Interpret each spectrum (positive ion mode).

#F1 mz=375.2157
{[79.055,11] (C6H7+)|[81.071,10] (C6H9+)|[91.055,12] (C7H7+)|[93.070,14] (C7H9+)|[95.050,7] (C6H7O+)|[95.086,8] (C7H11+)|[105.070,11] (C8H9+)|[107.050,8] (C7H7O+)|[107.086,7] (C8H11+)|[109.065,7] (C7H9O+)|[117.070,8] (C9H9+)|[119.086,10] (C9H11+)|[121.065,6] (C8H9O+)|[129.070,7] (C10H9+)|[131.086,10] (C10H11+)|[133.065,6] (C9H9O+)|[133.101,6] (C10H13+)|[135.081,6] (C9H11O+)|[143.086,7] (C11H11+)|[145.101,6] (C11H13+)|[147.080,6] (C10H11O+)|[155.086,5] (C12H11+)|[157.101,6] (C12H13+)|[169.101,6] (C13H13+)|[226.217,7]|[339.195,7]|[357.206,6] (C22H29O4+ (loss of H2O))|[375.215,100] (C22H31O5+ (precursor))}
-> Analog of Bufarenogin (CC12CCC(O)CC1CCC1C2C(=O)C(O)C2(C)C(c3ccc(=O)oc3)CCC12O); mass difference -42.0106, -C2H2O. Likely C22H30O5, observed as [M+H]+. The scaffold is a hypothesis. Retention time: 9.1 min.

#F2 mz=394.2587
{[79.055,70] (C6H7+)|[81.070,71] (C6H9+)|[91.055,89] (C7H7+)|[93.070,70] (C7H9+)|[95.050,35] (C6H7O+)|[95.086,59] (C7H11+)|[105.070,84] (C8H9+)|[107.050,36] (C7H7O+)|[107.086,52] (C8H11+)|[109.065,27] (C7H9O+)|[111.044,36] (C6H7O2+)|[113.060,54] (C6H9O2+)|[117.070,93] (C9H9+)|[119.086,73] (C9H11+)|[121.101,47] (C9H13+)|[129.070,57] (C10H9+)|[131.086,100] (C10H11+)|[133.101,61] (C10H13+)|[143.086,48] (C11H11+)|[145.101,63] (C11H13+)|[147.117,32] (C11H15+)|[155.085,31] (C12H11+)|[157.101,38] (C12H13+)|[159.117,40] (C12H15+)|[169.101,40] (C13H13+)|[171.117,29] (C13H15+)|[173.133,48] (C13H17+)|[187.148,33] (C14H19+)}
-> Ion C22H36NO5+, likely [M+NH4]+ of C22H32O5; structure open. Retention time: 9.2 min.

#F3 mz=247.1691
{[79.055,24] (C6H7+)|[81.071,28] (C6H9+)|[91.055,83] (C7H7+)|[93.070,22] (C7H9+)|[95.086,19] (C7H11+)|[105.070,78] (C8H9+)|[107.086,15] (C8H11+)|[117.070,20] (C9H9+)|[119.086,60] (C9H11+)|[129.070,12] (C10H9+)|[131.086,42] (C10H11+)|[133.101,58] (C10H13+)|[143.086,14] (C11H11+)|[145.101,75] (C11H13+)|[147.117,18] (C11H15+)|[155.085,9]|[157.101,12] (C12H13+ (loss of C4H10O2))|[159.117,17] (C12H15+ (loss of C4H8O2))|[169.101,19] (C13H13+ (loss of C3H10O2))|[183.117,12] (C14H15+ (loss of C2H8O2))|[185.133,14] (C14H17+ (loss of C2H6O2))|[187.112,14] (C13H15O+ (loss of C3H8O))|[187.148,26] (C14H19+ (loss of C2H4O2))|[201.127,16] (C14H17O+ (loss of C2H6O))|[201.164,9] (C15H21+ (loss of CH2O2))|[211.148,21] (C16H19+ (loss of 2 H2O))|[229.159,21] (C16H21O+ (loss of H2O))|[247.169,100] (C16H23O2+ (precursor))}
-> Ion formula C16H23O2+; adduct and structure open. Retention time: 9.2 min.

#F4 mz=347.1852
{[91.055,19] (C7H7+)|[101.060,46] (C5H9O2+)|[121.101,10] (C9H13+)|[129.055,46] (C6H9O3+)|[131.086,8] (C10H11+)|[133.101,20] (C10H13+)|[145.101,11] (C11H13+)|[157.101,100] (C12H13+)|[171.117,8] (C13H15+)|[173.133,53] (C13H17+)|[175.112,13] (C12H15O+)|[181.086,13] (C10H13O3+)|[185.096,10] (C13H13O+)|[199.112,9] (C14H15O+)|[203.107,11] (C13H15O2+)|[209.081,17] (C11H13O4+)|[223.148,21] (C17H19+)|[237.164,8] (C18H21+)|[255.174,7] (C18H23O+ (loss of C2H4O4))|[255.251,8]|[265.159,12] (C19H21O+ (loss of CH6O4))|[269.154,29] (C18H21O2+ (loss of C2H6O3))|[283.169,67] (C19H23O2+ (loss of CH2O2 + H2O))|[293.154,12] (C20H21O2+ (loss of 3 H2O))|[301.180,27] (C19H25O3+ (loss of CH2O2))|[311.164,26] (C20H23O3+ (loss of 2 H2O))|[329.175,11] (C20H25O4+ (loss of H2O))|[347.184,10] (C20H27O5+ (precursor))}
-> Ion formula C20H27O5+; adduct and structure open. Retention time: 9.2 min.

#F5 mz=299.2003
{[79.055,23] (C6H7+)|[81.070,17] (C6H9+)|[91.055,29] (C7H7+)|[93.070,33] (C7H9+)|[95.086,28] (C7H11+)|[105.070,21] (C8H9+)|[117.070,32] (C9H9+)|[119.086,20] (C9H11+)|[121.101,27] (C9H13+)|[129.070,40] (C10H9+)|[131.086,25] (C10H11+)|[133.101,20] (C10H13+)|[141.070,14] (C11H9+)|[143.086,35] (C11H11+)|[145.101,23] (C11H13+)|[155.085,22] (C12H11+)|[157.101,28] (C12H13+)|[159.117,15] (C12H15+)|[169.101,22] (C13H13+)|[171.117,32] (C13H15+)|[183.117,21] (C14H15+)|[185.132,18] (C14H17+)|[197.132,17] (C15H17+)|[239.179,15] (C18H23+ (loss of C2H4O2))|[243.138,15] (C16H19O2+ (loss of C4H8))|[263.179,15] (C20H23+ (loss of 2 H2O))|[281.190,21] (C20H25O+ (loss of H2O))|[299.200,100] (C20H27O2+ (precursor))}
-> Ion formula C20H27O2+; adduct and structure open. Retention time: 9.2 min.

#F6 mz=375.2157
{[79.055,10] (C6H7+)|[81.071,9] (C6H9+)|[91.055,11] (C7H7+)|[93.070,13] (C7H9+)|[95.050,6] (C6H7O+)|[95.086,8] (C7H11+)|[105.070,10] (C8H9+)|[107.050,7] (C7H7O+)|[107.086,7] (C8H11+)|[109.065,6] (C7H9O+)|[117.070,8] (C9H9+)|[119.086,9] (C9H11+)|[121.065,6] (C8H9O+)|[121.102,5] (C9H13+)|[129.070,7] (C10H9+)|[131.086,8] (C10H11+)|[133.065,4] (C9H9O+)|[133.101,6] (C10H13+)|[135.081,5] (C9H11O+)|[143.086,6] (C11H11+)|[145.101,8] (C11H13+)|[147.081,6] (C10H11O+)|[157.101,5] (C12H13+)|[159.117,4] (C12H15+)|[169.101,6] (C13H13+)|[339.196,6]|[357.206,6] (C22H29O4+ (loss of H2O))|[375.215,100] (C22H31O5+ (precursor))}
-> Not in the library, but it fragments like Bufarenogin (CC12CCC(O)CC1CCC1C2C(=O)C(O)C2(C)C(c3ccc(=O)oc3)CCC12O) offset by -42.0106 = -C2H2O. Formula C22H30O5, [M+H]+. The link is tentative. Retention time: 9.2 min.

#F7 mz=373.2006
{[79.055,23] (C6H7+)|[81.071,20] (C6H9+)|[91.055,26] (C7H7+)|[93.070,23] (C7H9+)|[95.050,14] (C6H7O+)|[95.086,12] (C7H11+)|[105.070,26] (C8H9+)|[107.049,23] (C7H7O+)|[107.086,15] (C8H11+)|[109.065,19] (C7H9O+)|[117.070,21] (C9H9+)|[119.086,21] (C9H11+)|[121.065,12] (C8H9O+)|[129.070,16] (C10H9+)|[131.086,20] (C10H11+)|[133.065,18] (C9H9O+)|[133.101,14] (C10H13+)|[135.081,17] (C9H11O+)|[143.085,17] (C11H11+)|[145.101,15] (C11H13+)|[147.081,13] (C10H11O+)|[157.101,14] (C12H13+)|[159.081,13] (C11H11O+)|[161.096,15] (C11H13O+)|[337.182,12]|[355.159,20]|[355.192,16]|[373.201,100] (C22H29O5+ (precursor))}
-> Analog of Canrenoic acid (CC12CCC(=O)C=C1C=CC1C2CCC2(C)C1CCC2(O)CCC(=O)O); mass difference +13.9793, +O -H2. That gives C22H28O5 ([M+H]+). Suggests CH2 oxidized to a carbonyl. The link is tentative. Retention time: 9.3 min.

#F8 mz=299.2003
{[79.055,24] (C6H7+)|[81.070,18] (C6H9+)|[91.055,28] (C7H7+)|[93.070,31] (C7H9+)|[95.086,28] (C7H11+)|[105.070,22] (C8H9+)|[117.070,33] (C9H9+)|[119.086,21] (C9H11+)|[121.101,29] (C9H13+)|[129.070,39] (C10H9+)|[131.086,27] (C10H11+)|[133.101,22] (C10H13+)|[141.070,14] (C11H9+)|[143.086,36] (C11H11+)|[145.101,24] (C11H13+)|[155.085,22] (C12H11+)|[157.101,29] (C12H13+)|[159.117,14] (C12H15+)|[169.101,23] (C13H13+)|[171.117,33] (C13H15+)|[183.117,21] (C14H15+)|[185.132,18] (C14H17+)|[197.132,17] (C15H17+)|[239.179,15] (C18H23+ (loss of C2H4O2))|[243.138,14] (C16H19O2+ (loss of C4H8))|[263.179,14] (C20H23+ (loss of 2 H2O))|[281.190,23] (C20H25O+ (loss of H2O))|[299.200,100] (C20H27O2+ (precursor))}
-> Ion formula C20H27O2+; adduct and structure open. Retention time: 9.3 min.

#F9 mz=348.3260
{[81.070,4]|[83.086,5] (C6H11+)|[91.055,100] (C7H7+)|[95.086,4]|[97.102,3]|[101.060,4]|[109.101,3]|[119.085,3]|[129.055,3]|[136.112,3]|[156.175,4] (C10H22N+)|[157.101,6] (C12H13+)|[158.105,7]|[158.190,2]|[174.133,3]|[184.206,3]|[186.110,4]|[238.247,4]|[240.263,13]|[256.256,50]|[256.286,6]|[270.149,2]|[284.164,5]|[302.174,3]|[312.157,3]|[312.315,18]|[312.355,3]|[313.170,2]}
-> Ion formula C23H42NO+; adduct and structure open. Retention time: 9.3 min.

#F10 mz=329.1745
{[95.086,2]|[98.985,17]|[119.086,2]|[133.101,2]|[157.101,5] (C12H13+)|[185.096,3]|[199.112,5] (C14H15O+)|[223.148,4] (C17H19+)|[227.107,5] (C15H15O2+)|[255.102,49] (C16H15O3+ (loss of C4H10O))|[265.159,4] (C19H21O+ (loss of CH2O2 + H2O))|[269.154,7] (C18H21O2+ (loss of C2H4O2))|[273.112,8] (C16H17O4+ (loss of C4H8))|[283.169,5] (C19H23O2+ (loss of CH2O2))|[293.154,3]|[311.164,100] (C20H23O3+ (loss of H2O))|[329.174,53] (C20H25O4+ (precursor))}
-> Ion formula C20H25O4+; adduct and structure open. Retention time: 9.3 min.

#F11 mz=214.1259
{[85.102,4]|[102.001,100] (C3H4NOS+)|[214.126,48] (C11H20NOS+ (precursor))}
-> Best structure, with high confidence: Octhilinone, CCCCCCCCn1sccc1=O (C11H19NOS, [M+H]+). Retention time: 9.3 min.
Chance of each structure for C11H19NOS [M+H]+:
  Octhilinone, CCCCCCCCn1sccc1=O (0.93)
  none of these (0.07)

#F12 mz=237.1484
{[91.055,4]|[105.070,11] (C8H9+)|[107.086,11] (C8H11+)|[117.070,5] (C9H9+)|[119.086,20] (C9H11+)|[121.101,14] (C9H13+)|[123.081,4]|[131.086,23] (C10H11+)|[133.101,18] (C10H13+)|[135.117,13] (C10H15+)|[141.055,29] (C7H9O3+ (loss of C7H12))|[144.093,6]|[149.096,7] (C10H13O+ (loss of C4H8O2))|[149.133,5] (C11H17+ (loss of C3H4O3))|[159.117,95] (C12H15+ (loss of C2H6O3))|[161.132,100] (C12H17+ (loss of C2H4O3))|[163.112,9] (C11H15O+ (loss of C3H6O2))|[177.091,8] (C11H13O2+ (loss of C3H8O))|[177.127,16] (C12H17O+ (loss of C2H4O2))|[181.122,4]|[187.112,20] (C13H15O+ (loss of CH6O2))|[190.099,6]|[191.143,22] (C13H19O+ (loss of CH2O2))|[193.159,4]|[204.114,8]|[205.122,94] (C13H17O2+ (loss of CH4O))|[219.138,94] (C14H19O2+ (loss of H2O))|[237.148,16] (C14H21O3+ (precursor))}
-> Ion C14H21O3+, likely [M+H]+ of C14H20O3; structure open. Retention time: 9.4 min.

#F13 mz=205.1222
{[91.055,5] (C7H7+)|[105.070,9] (C8H9+)|[107.086,4]|[117.070,8] (C9H9+ (loss of C4H8O2))|[119.086,11] (C9H11+ (loss of C4H6O2))|[121.101,4]|[129.070,3]|[131.086,53] (C10H11+ (loss of C3H6O2))|[132.093,6]|[133.101,6] (C10H13+ (loss of C3H4O2))|[144.093,9]|[145.101,7] (C11H13+ (loss of C2H4O2))|[149.096,11] (C10H13O+ (loss of C3H4O))|[159.117,100] (C12H15+ (loss of CH2O2))|[161.132,8] (C12H17+ (loss of CO2))|[163.075,3]|[177.127,9] (C12H17O+ (loss of CO))|[187.112,10] (C13H15O+ (loss of H2O))|[190.099,3]|[205.122,97] (C13H17O2+ (precursor))}
-> Ion formula C13H17O2+; adduct and structure open. Retention time: 9.4 min.

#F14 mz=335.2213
{[79.055,44] (C6H7+)|[81.070,100] (C6H9+)|[83.050,20]|[91.055,37] (C7H7+)|[93.070,51] (C7H9+)|[95.050,53] (C6H7O+)|[95.086,39] (C7H11+)|[105.070,63] (C8H9+)|[107.086,43] (C8H11+)|[109.065,22] (C7H9O+)|[109.102,22] (C8H13+)|[117.070,25] (C9H9+)|[119.086,32] (C9H11+)|[121.101,31] (C9H13+)|[123.081,39] (C8H11O+)|[123.117,30]|[129.070,22] (C10H9+)|[131.086,40] (C10H11+)|[133.101,39] (C10H13+)|[143.086,18] (C11H11+)|[145.101,24] (C11H13+)|[147.117,19] (C11H15+)|[149.096,30] (C10H13O+)|[151.075,24]|[151.112,42]|[299.200,32]|[317.210,25]|[335.219,86] (C20H31O4+ (precursor))}
-> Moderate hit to 7-hydroxy-1,4a-dimethyl-9-oxo-7-propan-2-yl-2,3,4,4b,5,6,10,10a-octahydrophenanthrene-1-carboxylic acid, CC(C)C1(O)C=C2C(=O)CC3C(C)(C(=O)O)CCCC3(C)C2CC1; C20H30O4 as [M+H]+. The formula is firmer than the structure. Class: Lipids and lipid-like molecules > Prenol lipids. Retention time: 9.4 min.

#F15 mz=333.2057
{[79.055,10] (C6H7+)|[81.071,10] (C6H9+)|[91.055,11] (C7H7+)|[93.070,14] (C7H9+)|[95.086,8] (C7H11+)|[105.070,17] (C8H9+)|[107.049,7] (C7H7O+)|[107.086,13] (C8H11+)|[109.065,18] (C7H9O+)|[119.086,15] (C9H11+)|[121.101,19] (C9H13+)|[131.086,12] (C10H11+)|[133.101,10] (C10H13+)|[135.081,10] (C9H11O+)|[143.086,9] (C11H11+)|[145.101,11] (C11H13+)|[147.080,8] (C10H11O+)|[147.117,7] (C11H15+)|[149.096,100] (C10H13O+)|[157.101,12] (C12H13+)|[171.117,8] (C13H15+)|[173.132,7] (C13H17+)|[189.127,12] (C13H17O+)|[197.132,13] (C15H17+)|[215.143,7] (C15H19O+)|[255.174,18] (C18H23O+ (loss of C2H6O3))|[315.195,8] (C20H27O3+ (loss of H2O))|[333.206,20] (C20H29O4+ (precursor))}
-> Ion formula C20H29O4+; adduct and structure open. Retention time: 9.4 min.

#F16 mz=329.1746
{[81.071,2]|[95.086,3]|[98.985,5]|[119.086,3]|[157.101,3]|[184.073,6]|[185.096,2]|[199.112,4] (C14H15O+)|[223.148,3]|[227.107,5] (C15H15O2+)|[255.101,52] (C16H15O3+ (loss of C4H10O))|[265.159,4]|[269.154,3]|[273.112,8] (C16H17O4+ (loss of C4H8))|[283.169,4]|[293.154,2]|[311.164,100] (C20H23O3+ (loss of H2O))|[329.174,55] (C20H25O4+ (precursor))}
-> Ion formula C20H25O4+; adduct and structure open. Retention time: 9.4 min.

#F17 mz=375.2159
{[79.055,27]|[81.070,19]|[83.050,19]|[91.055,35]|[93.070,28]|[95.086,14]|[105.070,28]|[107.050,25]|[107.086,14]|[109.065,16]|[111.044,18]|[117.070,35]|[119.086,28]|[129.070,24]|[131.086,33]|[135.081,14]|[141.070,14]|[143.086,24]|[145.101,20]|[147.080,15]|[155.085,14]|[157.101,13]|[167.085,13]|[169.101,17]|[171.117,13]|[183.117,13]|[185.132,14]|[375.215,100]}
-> Not annotated. Retention time: 9.4 min.

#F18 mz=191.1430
{[79.055,2]|[91.055,7] (C7H7+)|[93.070,3]|[105.070,11] (C8H9+ (loss of C5H10O))|[107.086,5] (C8H11+ (loss of C5H8O))|[109.065,3]|[109.102,2]|[117.070,12] (C9H9+ (loss of C4H10O))|[119.086,9] (C9H11+ (loss of C4H8O))|[121.101,5] (C9H13+ (loss of C4H6O))|[123.081,5] (C8H11O+ (loss of C5H8))|[129.070,6] (C10H9+ (loss of C3H10O))|[131.086,29] (C10H11+ (loss of C3H8O))|[133.101,12] (C10H13+ (loss of C3H6O))|[135.081,8] (C9H11O+ (loss of C4H8))|[135.117,4] (C10H15+ (loss of C3H4O))|[144.093,18] (C11H12+•)|[145.101,8] (C11H13+ (loss of C2H6O))|[149.096,6] (C10H13O+ (loss of C3H6))|[157.101,3]|[159.117,90] (C12H15+ (loss of CH4O))|[161.096,2]|[161.132,5] (C12H17+ (loss of CH2O))|[163.112,4] (C11H15O+ (loss of C2H4))|[173.096,3]|[173.133,4] (C13H17+ (loss of H2O))|[176.119,4]|[191.143,100] (C13H19O+ (precursor))}
-> Ion formula C13H19O+; adduct and structure open. Likely class: Benzene and substituted derivatives. Retention time: 9.4 min.

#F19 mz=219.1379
{[81.070,1] (C6H9+)|[105.070,1] (C8H9+)|[117.070,1] (C9H9+)|[119.086,1] (C9H11+)|[131.086,1] (C10H11+ (loss of C4H8O2))|[135.080,1] (C9H11O+ (loss of C5H8O))|[144.093,1]|[145.065,1] (C10H9O+ (loss of C4H10O))|[145.101,1] (C11H13+ (loss of C3H6O2))|[149.096,1] (C10H13O+ (loss of C4H6O))|[151.075,3] (C9H11O2+ (loss of C5H8))|[159.081,2] (C11H11O+ (loss of C3H8O))|[159.117,11] (C12H15+ (loss of C2H4O2))|[162.068,1] (C10H10O2+•)|[163.075,2] (C10H11O2+ (loss of C4H8))|[172.088,3] (C12H12O+•)|[173.096,1] (C12H13O+ (loss of C2H6O))|[175.075,2] (C11H11O2+ (loss of C3H8))|[176.083,1]|[177.091,12] (C11H13O2+ (loss of C3H6))|[187.112,10] (C13H15O+ (loss of CH4O))|[188.119,3] (C13H16O+•)|[189.091,4] (C12H13O2+ (loss of C2H6))|[190.099,8] (C12H14O2+•)|[191.107,2] (C12H15O2+ (loss of C2H4))|[191.143,5] (C13H19O+ (loss of CO))|[204.114,13] (C13H16O2+•)|[219.138,100] (C14H19O2+ (precursor))}
-> Ion formula C14H19O2+; adduct and structure open. Retention time: 9.5 min.

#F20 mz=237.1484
{[105.070,11] (C8H9+)|[107.086,9] (C8H11+)|[117.070,5] (C9H9+)|[119.086,21] (C9H11+)|[121.101,14] (C9H13+)|[125.096,4]|[131.086,25] (C10H11+)|[133.101,18] (C10H13+)|[135.117,12] (C10H15+)|[144.093,7]|[149.096,8] (C10H13O+ (loss of C4H8O2))|[149.132,5] (C11H17+ (loss of C3H4O3))|[159.117,100] (C12H15+ (loss of C2H6O3))|[161.132,99] (C12H17+ (loss of C2H4O3))|[163.075,3]|[163.111,7] (C11H15O+ (loss of C3H6O2))|[172.088,4]|[177.091,10] (C11H13O2+ (loss of C3H8O))|[177.127,17] (C12H17O+ (loss of C2H4O2))|[181.122,4]|[187.112,23] (C13H15O+ (loss of CH6O2))|[190.099,8]|[191.143,24] (C13H19O+ (loss of CH2O2))|[193.158,3]|[204.114,10]|[205.122,98] (C13H17O2+ (loss of CH4O))|[219.138,99] (C14H19O2+ (loss of H2O))|[237.148,13] (C14H21O3+ (precursor))}
-> Ion C14H21O3+, likely [M+H]+ of C14H20O3; structure open. Retention time: 9.5 min.

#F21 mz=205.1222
{[83.013,2]|[91.055,5] (C7H7+)|[105.070,9] (C8H9+)|[107.086,4]|[117.070,8] (C9H9+ (loss of C4H8O2))|[119.086,12] (C9H11+ (loss of C4H6O2))|[121.101,4] (C9H13+ (loss of C4H4O2))|[129.070,3]|[131.086,50] (C10H11+ (loss of C3H6O2))|[132.093,6]|[133.101,7] (C10H13+ (loss of C3H4O2))|[135.080,2]|[144.093,10] (C11H12+•)|[145.101,5] (C11H13+ (loss of C2H4O2))|[147.080,6] (C10H11O+ (loss of C3H6O))|[149.096,10] (C10H13O+ (loss of C3H4O))|[159.117,98] (C12H15+ (loss of CH2O2))|[161.096,2]|[161.132,9] (C12H17+ (loss of CO2))|[163.075,4] (C10H11O2+ (loss of C3H6))|[163.112,3]|[172.088,2]|[177.127,10] (C12H17O+ (loss of CO))|[187.112,14] (C13H15O+ (loss of H2O))|[190.099,4]|[205.122,100] (C13H17O2+ (precursor))}
-> Ion formula C13H17O2+; adduct and structure open. Retention time: 9.5 min.

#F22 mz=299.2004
{[79.055,13] (C6H7+)|[81.071,14] (C6H9+)|[91.055,16] (C7H7+)|[93.070,19] (C7H9+)|[95.086,17] (C7H11+)|[105.070,16] (C8H9+)|[107.086,13] (C8H11+)|[117.070,18] (C9H9+)|[119.086,17] (C9H11+)|[121.101,12] (C9H13+)|[129.070,28] (C10H9+)|[131.086,20] (C10H11+)|[133.101,16] (C10H13+)|[143.086,25] (C11H11+)|[145.101,18] (C11H13+)|[155.086,13] (C12H11+)|[157.101,23] (C12H13+)|[159.021,17]|[159.117,12] (C12H15+)|[169.101,17] (C13H13+)|[171.117,25] (C13H15+)|[183.117,15] (C14H15+)|[185.133,21] (C14H17+)|[197.133,15] (C15H17+)|[239.179,12] (C18H23+ (loss of C2H4O2))|[263.179,15] (C20H23+ (loss of 2 H2O))|[281.189,28]|[299.200,100] (C20H27O2+ (precursor))}
-> Ion formula C20H27O2+; adduct and structure open. Retention time: 9.5 min.

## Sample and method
Source given for the study: Lingulodinium
MS platform: Q Exactive
Setting: coastal pier, red tide bloom
Material: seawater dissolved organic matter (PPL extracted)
Method: positive mode
Study: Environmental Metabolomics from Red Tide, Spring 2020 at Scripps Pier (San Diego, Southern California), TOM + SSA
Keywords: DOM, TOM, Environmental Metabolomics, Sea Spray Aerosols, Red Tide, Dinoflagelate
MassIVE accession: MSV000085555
